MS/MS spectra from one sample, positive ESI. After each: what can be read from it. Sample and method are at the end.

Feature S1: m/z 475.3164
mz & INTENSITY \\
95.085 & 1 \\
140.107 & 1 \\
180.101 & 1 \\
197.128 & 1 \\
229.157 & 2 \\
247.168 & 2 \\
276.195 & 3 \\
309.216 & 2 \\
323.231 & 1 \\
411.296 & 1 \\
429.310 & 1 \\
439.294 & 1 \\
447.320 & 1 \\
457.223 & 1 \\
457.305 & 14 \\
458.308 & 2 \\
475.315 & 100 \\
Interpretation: The ion is C27H43N2O5+. Estimated probability 0.99. Retention time: 378 s.

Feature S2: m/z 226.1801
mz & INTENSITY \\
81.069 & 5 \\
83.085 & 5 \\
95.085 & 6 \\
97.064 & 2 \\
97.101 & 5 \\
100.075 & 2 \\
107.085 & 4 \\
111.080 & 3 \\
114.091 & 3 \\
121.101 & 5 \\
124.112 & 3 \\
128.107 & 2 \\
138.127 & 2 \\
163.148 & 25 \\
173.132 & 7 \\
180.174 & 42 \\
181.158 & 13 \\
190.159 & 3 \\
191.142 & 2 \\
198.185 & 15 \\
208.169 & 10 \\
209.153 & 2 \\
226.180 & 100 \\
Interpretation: Peaks explained: 198.185 C12H24NO+, 180.174 C12H22N+, 163.148 C12H19+. The ion is C13H24NO2+. Estimated probability 1.00. Retention time: 384 s.

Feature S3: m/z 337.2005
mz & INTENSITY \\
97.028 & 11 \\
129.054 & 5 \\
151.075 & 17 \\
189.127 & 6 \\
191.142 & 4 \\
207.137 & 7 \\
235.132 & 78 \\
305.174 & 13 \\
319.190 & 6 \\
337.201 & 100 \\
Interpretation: The ion is C19H29O5+. Estimated probability 1.00. Retention time: 391 s.

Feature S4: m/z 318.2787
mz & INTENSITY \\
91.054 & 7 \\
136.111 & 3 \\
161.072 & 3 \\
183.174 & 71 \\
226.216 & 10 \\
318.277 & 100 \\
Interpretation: Fragments: 226.216 C14H28NO+, 183.174 C12H23O+. The ion is C21H36NO+. Class: Benzene and substituted derivatives. Estimated probability 1.00. Retention time: 446 s.

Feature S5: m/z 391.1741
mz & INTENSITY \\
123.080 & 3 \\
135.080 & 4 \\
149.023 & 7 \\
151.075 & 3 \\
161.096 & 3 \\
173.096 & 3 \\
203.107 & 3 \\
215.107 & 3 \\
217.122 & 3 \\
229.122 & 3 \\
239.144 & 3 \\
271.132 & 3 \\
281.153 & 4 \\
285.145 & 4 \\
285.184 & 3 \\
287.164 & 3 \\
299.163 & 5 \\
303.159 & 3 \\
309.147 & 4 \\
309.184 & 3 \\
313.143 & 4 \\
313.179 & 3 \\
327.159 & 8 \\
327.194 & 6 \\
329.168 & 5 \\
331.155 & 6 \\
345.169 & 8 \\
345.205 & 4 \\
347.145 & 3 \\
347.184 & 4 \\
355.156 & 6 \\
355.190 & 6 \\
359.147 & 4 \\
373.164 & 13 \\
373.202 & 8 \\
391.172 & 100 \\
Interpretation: Ion formula probably C21H27O7+. Estimated probability 0.86. Retention time: 369 s.
Chance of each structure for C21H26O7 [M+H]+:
  Salvinorin B, COC(=O)C1CC(O)C(=O)C2C1(C)CCC1C(=O)OC(c3ccoc3)CC12C 0.13
  something else 0.87

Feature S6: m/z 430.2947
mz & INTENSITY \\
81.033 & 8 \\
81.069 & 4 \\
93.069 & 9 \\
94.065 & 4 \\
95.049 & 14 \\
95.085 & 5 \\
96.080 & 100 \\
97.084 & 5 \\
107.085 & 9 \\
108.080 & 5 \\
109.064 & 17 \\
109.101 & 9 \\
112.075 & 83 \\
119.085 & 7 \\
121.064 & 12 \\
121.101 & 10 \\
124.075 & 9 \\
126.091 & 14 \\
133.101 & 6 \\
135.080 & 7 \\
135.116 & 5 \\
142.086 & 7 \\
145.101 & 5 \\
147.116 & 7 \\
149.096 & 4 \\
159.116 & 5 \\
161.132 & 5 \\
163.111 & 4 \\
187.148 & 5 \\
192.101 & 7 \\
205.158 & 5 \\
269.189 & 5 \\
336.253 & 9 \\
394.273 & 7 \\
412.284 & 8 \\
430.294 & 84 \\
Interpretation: The ion is C26H40NO4+. Estimated probability 1.00. Retention time: 417 s.

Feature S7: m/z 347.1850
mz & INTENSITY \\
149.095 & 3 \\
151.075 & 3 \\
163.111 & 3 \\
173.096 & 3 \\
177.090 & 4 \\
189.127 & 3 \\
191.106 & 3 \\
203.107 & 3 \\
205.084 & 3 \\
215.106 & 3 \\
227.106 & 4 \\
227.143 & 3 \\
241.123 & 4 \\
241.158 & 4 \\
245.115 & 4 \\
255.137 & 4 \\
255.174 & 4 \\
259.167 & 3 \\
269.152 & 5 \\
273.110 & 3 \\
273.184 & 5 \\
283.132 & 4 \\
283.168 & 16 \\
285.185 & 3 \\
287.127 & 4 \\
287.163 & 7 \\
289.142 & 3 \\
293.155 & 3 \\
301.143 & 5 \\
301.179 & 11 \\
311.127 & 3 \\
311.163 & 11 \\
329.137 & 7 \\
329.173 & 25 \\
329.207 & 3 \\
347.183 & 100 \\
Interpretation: The ion is C20H27O5+. Estimated probability 0.99. Retention time: 393 s.

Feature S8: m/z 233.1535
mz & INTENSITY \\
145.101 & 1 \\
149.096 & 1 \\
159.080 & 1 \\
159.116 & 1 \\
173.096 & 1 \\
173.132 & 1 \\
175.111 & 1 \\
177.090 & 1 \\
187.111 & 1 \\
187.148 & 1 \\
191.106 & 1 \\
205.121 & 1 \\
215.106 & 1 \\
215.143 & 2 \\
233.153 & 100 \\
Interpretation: Assigned ions: 215.143 C15H19O+, 187.148 C14H19+, 187.111 C13H15O+, 173.132 C13H17+, 173.096 C12H13O+, 149.096 C10H13O+. The ion is C15H21O2+. Estimated probability 1.00. Retention time: 442 s.

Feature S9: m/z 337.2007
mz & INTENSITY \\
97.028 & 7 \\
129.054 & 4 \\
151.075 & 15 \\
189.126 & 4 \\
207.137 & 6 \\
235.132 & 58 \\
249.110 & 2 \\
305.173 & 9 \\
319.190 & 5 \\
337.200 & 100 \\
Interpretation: The ion is C19H29O5+. Estimated probability 1.00. Retention time: 412 s.

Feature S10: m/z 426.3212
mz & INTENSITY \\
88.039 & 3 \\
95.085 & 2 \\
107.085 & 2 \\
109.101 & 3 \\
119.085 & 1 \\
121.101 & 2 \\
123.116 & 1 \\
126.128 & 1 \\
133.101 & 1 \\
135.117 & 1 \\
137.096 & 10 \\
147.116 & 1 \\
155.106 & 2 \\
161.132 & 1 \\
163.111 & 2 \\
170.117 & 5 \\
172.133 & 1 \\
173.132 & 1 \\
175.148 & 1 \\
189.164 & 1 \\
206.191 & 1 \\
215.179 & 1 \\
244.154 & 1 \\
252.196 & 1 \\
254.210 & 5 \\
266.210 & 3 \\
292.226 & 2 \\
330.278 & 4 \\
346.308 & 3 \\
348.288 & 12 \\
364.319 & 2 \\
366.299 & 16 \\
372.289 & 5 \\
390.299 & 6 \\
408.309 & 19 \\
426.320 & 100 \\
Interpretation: Ion C24H44NO5+, likely [M+H]+ of C24H43NO5; structure open. Estimated probability 0.75. Retention time: 405 s.

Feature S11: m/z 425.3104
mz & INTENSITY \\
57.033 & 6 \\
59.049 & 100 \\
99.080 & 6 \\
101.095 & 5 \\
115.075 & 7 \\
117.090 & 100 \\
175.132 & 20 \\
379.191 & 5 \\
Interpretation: Assigned ions: 175.132 C9H19O3+, 117.090 C6H13O2+, 115.075 C6H11O2+, 59.049 C3H7O+. C21H44O8, [M+H]+: PPG (7) or an isomer (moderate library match). CC(O)COC(C)COC(C)COC(C)COC(C)COC(C)COC(C)CO. (Organic oxygen compounds > Organooxygen compounds). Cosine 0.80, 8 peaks. Retention time: 388 s.

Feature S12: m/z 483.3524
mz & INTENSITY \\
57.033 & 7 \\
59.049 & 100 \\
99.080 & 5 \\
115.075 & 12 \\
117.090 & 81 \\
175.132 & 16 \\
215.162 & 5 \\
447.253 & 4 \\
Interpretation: C24H50O9, [M+H]+: PPG (8) or an isomer (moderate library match). CC(O)COC(C)COC(C)COC(C)COC(C)COC(C)COC(C)COC(C)CO. Compound class: Organic oxygen compounds > Organooxygen compounds. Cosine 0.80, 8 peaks. Retention time: 431 s.

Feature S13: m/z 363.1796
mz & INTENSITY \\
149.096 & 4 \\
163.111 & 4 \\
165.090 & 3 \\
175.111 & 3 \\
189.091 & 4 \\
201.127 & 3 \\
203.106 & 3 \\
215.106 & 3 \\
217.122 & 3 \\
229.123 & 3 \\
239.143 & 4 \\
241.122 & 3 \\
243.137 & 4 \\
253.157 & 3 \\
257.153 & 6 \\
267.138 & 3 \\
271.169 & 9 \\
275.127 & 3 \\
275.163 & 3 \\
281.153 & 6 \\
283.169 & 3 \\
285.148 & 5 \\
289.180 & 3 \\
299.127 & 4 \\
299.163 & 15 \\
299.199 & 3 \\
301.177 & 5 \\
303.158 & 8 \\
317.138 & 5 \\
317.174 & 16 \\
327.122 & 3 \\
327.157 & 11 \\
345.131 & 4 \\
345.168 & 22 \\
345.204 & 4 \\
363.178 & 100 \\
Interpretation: Ion C20H27O6+, likely [M+H]+ of C20H26O6; structure open. Estimated probability 0.90. Retention time: 373 s.

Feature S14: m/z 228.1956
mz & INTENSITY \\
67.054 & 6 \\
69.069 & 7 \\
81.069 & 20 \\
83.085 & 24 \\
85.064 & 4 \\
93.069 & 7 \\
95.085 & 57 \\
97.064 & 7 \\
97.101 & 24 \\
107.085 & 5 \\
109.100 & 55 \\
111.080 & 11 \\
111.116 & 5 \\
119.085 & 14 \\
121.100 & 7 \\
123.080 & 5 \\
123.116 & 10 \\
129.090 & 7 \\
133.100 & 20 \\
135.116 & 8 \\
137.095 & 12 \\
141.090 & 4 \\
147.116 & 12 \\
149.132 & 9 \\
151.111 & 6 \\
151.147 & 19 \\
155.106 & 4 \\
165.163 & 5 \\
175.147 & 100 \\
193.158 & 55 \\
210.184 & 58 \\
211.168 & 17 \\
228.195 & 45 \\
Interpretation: The ion is C13H26NO2+. Class: Fatty Acyls. Estimated probability 1.00. Retention time: 432 s.

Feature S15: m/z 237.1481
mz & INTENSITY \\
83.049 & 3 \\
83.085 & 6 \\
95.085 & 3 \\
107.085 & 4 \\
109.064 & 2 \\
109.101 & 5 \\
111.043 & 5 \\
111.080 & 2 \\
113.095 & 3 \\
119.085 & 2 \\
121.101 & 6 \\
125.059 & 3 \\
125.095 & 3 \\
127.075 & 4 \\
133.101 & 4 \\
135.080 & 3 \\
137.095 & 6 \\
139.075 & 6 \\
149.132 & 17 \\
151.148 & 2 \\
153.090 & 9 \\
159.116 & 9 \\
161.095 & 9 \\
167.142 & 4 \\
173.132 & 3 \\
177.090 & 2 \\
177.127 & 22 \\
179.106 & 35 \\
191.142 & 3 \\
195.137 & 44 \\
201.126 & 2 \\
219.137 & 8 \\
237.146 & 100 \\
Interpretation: The ion is C14H21O3+. Estimated probability 1.00. Retention time: 433 s.

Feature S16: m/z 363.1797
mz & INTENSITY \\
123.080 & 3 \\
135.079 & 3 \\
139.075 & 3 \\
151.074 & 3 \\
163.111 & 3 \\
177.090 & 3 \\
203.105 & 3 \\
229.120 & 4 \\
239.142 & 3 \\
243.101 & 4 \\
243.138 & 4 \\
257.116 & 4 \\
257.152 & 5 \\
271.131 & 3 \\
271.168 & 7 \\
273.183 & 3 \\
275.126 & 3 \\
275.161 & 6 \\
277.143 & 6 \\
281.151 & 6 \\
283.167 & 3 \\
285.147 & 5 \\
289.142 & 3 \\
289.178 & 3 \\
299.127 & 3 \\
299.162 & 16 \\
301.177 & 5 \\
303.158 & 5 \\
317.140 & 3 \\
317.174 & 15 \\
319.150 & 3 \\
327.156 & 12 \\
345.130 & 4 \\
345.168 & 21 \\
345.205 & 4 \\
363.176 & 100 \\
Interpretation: Fragments: 345.168 C20H25O5+, 317.174 C19H25O4+, 299.162 C19H23O3+, 281.151 C19H21O2+, 277.143 C16H21O4+, 271.168 C18H23O2+. Ion C20H27O6+, likely [M+H]+ of C20H26O6; structure open. Estimated probability 0.93. Retention time: 370 s.

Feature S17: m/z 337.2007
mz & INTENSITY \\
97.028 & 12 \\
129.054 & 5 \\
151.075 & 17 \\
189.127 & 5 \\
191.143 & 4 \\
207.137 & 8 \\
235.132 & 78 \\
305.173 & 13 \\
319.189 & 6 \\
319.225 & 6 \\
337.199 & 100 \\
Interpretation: The ion is C19H29O5+. Estimated probability 1.00. Retention time: 379 s.

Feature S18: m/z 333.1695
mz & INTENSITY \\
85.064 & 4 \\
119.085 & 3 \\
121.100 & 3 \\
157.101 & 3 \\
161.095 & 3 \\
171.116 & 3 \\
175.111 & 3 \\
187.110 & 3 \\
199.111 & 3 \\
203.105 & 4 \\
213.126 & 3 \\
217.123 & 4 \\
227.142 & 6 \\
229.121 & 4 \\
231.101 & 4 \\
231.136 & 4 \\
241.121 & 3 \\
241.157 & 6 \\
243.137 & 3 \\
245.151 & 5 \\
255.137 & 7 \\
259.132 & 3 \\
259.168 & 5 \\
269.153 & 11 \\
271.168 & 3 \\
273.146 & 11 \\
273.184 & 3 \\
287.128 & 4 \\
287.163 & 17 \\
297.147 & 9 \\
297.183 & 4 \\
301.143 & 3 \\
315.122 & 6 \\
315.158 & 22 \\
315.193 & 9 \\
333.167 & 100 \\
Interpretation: Peaks explained: 315.158 C19H23O4+, 287.163 C18H23O3+, 269.153 C18H21O2+. The ion is C19H25O5+. Estimated probability 1.00. Retention time: 375 s.

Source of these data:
Source given for the study: environmental samples
Mass spectrometer: LTQ Orbitrap Elite
Sample: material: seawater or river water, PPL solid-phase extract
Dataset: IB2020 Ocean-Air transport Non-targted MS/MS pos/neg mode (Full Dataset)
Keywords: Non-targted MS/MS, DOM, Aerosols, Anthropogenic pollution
